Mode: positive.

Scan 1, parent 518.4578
518.460;1000 (C33H60NO3+ (precursor))
500.447;850 (C33H58NO2+ (H2O lost))
380.386;37
352.362;81
324.325;74 (C21H42NO+ (C12H18O2 lost))
310.347;255 (C21H44N+)
282.317;182 (C19H40N+)
Call: Formula C33H59NO3 ([M+H]+), rings plus double bonds: 5. No structure assigned. Eluted at 6.5 min.

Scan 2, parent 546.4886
546.489;1000 (C35H64NO3+ (precursor))
529.374;24
528.480;792 (C35H62NO2+ (H2O lost))
380.386;96 (C25H50NO+ (C10H14O2 lost))
338.379;297 (C23H48N+)
Call: Ion C35H64NO3+; neutral C35H63NO3, RDBE 5; structure open. Eluted at 7.2 min.

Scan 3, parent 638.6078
638.607;1000 (C40H80NO4+ (precursor))
620.617;5
620.582;28
326.380;7 (C22H48N+)
311.294;124 (C20H39O2+)
283.263;116 (C18H35O2+)
264.269;6 (C18H34N+)
263.254;5
Call: The ion is C40H80NO4+. Confidence 0.91. Eluted at 7.3 min.

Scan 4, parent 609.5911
609.596;1000 (C38H77N2O3+ (precursor))
607.653;10
592.563;12 (C38H74NO3+ (NH3 lost))
591.584;163 (C38H75N2O2+ (H2O lost))
579.588;5
551.567;9
551.543;6
371.365;71 (C22H47N2O2+)
355.071;15
354.338;35 (C22H44NO2+)
353.353;78 (C22H45N2O+)
343.332;57 (C20H43N2O2+)
342.302;5
326.305;19 (C20H40NO2+)
325.321;56 (C20H41N2O+)
311.313;22
310.313;109 (C20H40NO+)
283.267;9
282.279;95 (C18H36NO+)
281.044;7
267.019;7
Call: Ion C38H77N2O3+, likely [M+H]+ of C38H76N2O3; structure open. Confidence 0.98. Eluted at 7.5 min.

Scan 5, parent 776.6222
776.633;1000
663.458;77
607.394;27
597.547;137 (C37H73O5+ (C6H14NO3P lost))
591.567;26
579.537;463 (C37H71O4+ (C6H16NO4P lost))
551.330;15
385.275;23
341.307;215 (C21H41O3+)
313.275;220 (C19H37O3+)
185.076;17
184.075;162
Call: The ion is C43H87NO8P+. Likely class: Glycerophospholipids. Confidence 0.92. Eluted at 7.6 min.

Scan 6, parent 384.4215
384.420;1000 (C25H54NO+ (precursor))
367.364;26
367.269;27
328.356;805 (C21H46NO+ (C4H8 lost))
310.356;29
310.339;31
302.139;41
300.327;158 (C19H42NO+ (C6H12 lost))
282.316;137 (C19H40N+ (C6H14O lost))
272.293;115 (C17H38NO+ (C8H16 lost))
Call: The ion is C25H54NO+. Confidence 0.99. Eluted at 8.9 min.

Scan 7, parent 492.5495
492.550;1000 (C34H70N+ (precursor))
480.542;19
363.174;9
102.129;204 (C6H16N+)
Call: The ion is C34H70N+. Likely class: Organonitrogen compounds. Confidence 0.95. Eluted at 9.5 min.
Chance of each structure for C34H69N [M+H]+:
  22% CCCCCCCCCC(CCCCCCCC1CC1CCCCCCCC)N(C)CCC(C)C
  78% none of these

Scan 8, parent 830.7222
830.719;1000 (C52H96NO6+ (precursor))
812.677;14
772.764;12
723.326;13
715.654;16
689.641;105 (C45H85O4+ (C7H11NO2 lost))
668.647;21
575.507;123 (C37H67O4+)
573.489;53 (C37H65O4+)
571.482;25
561.469;16
559.482;38
559.459;13
557.452;33
545.455;18 (C35H61O4+)
535.480;18
535.453;18
533.453;57 (C34H61O4+)
531.444;11 (C34H59O4+)
440.489;31
339.290;26 (C21H39O3+)
221.186;10
Call: The ion is C52H96NO6+. Likely class: Glycerolipids. Confidence 0.93. Eluted at 9.9 min.

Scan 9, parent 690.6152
690.615;261 (C47H80NO2+ (precursor))
369.352;1000 (C27H45+)
340.358;412 (C22H46NO+)
312.326;369 (C20H42NO+)
284.293;55 (C18H38NO+)
Call: The ion is C47H80NO2+. Likely class: Steroids and steroid derivatives. Confidence 1.00. Eluted at 10.6 min.

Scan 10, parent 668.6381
668.635;481 (C45H82NO2+ (precursor))
592.676;54
369.351;1000 (C27H45+)
Call: The ion is C45H82NO2+. Likely class: Steroids and steroid derivatives. Confidence 0.97. Eluted at 11.0 min.

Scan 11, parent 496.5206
496.519;1000 (C31H66N3O+ (precursor))
479.491;203 (C31H63N2O+ (NH3 lost))
479.390;23
425.460;28
414.266;100
413.262;32
408.445;33
408.420;344 (C27H54NO+ (C4H12N2 lost))
395.236;13
300.327;22 (C19H42NO+ (C12H24N2 lost))
218.127;12
Call: Formula only (level 4): C31H65N3O, [M+H]+. Eluted at 11.0 min.

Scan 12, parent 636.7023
636.703;1000 (C43H90NO+ (precursor))
356.389;31 (C23H50NO+)
340.393;36 (C23H50N+)
338.379;15 (C23H48N+)
314.343;9 (C20H44NO+)
310.348;16 (C21H44N+)
300.326;140 (C19H42NO+)
282.314;6
272.294;199 (C17H38NO+)
Call: The ion is best explained as C43H90NO+. Eluted at 11.5 min.

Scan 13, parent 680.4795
680.480;212 (C42H67NO4P+ (precursor))
663.453;1000 (C42H64O4P+ (NH3 lost))
607.390;272 (C38H56O4P+ (C4H11N lost))
551.330;189 (C34H48O4P+ (C8H19N lost))
495.266;158 (C30H40O4P+ (C12H27N lost))
439.203;35
358.395;198
357.391;453
356.389;230 (C23H50NO+)
Call: The ion is C42H67NO4P+. Confidence 0.91. Eluted at 12.1 min.

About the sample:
Species: Mus musculus
Time: 24 weeks of age
Treatment: control diet
Material: dorsal root ganglia
Strain: C57BL/6
Study: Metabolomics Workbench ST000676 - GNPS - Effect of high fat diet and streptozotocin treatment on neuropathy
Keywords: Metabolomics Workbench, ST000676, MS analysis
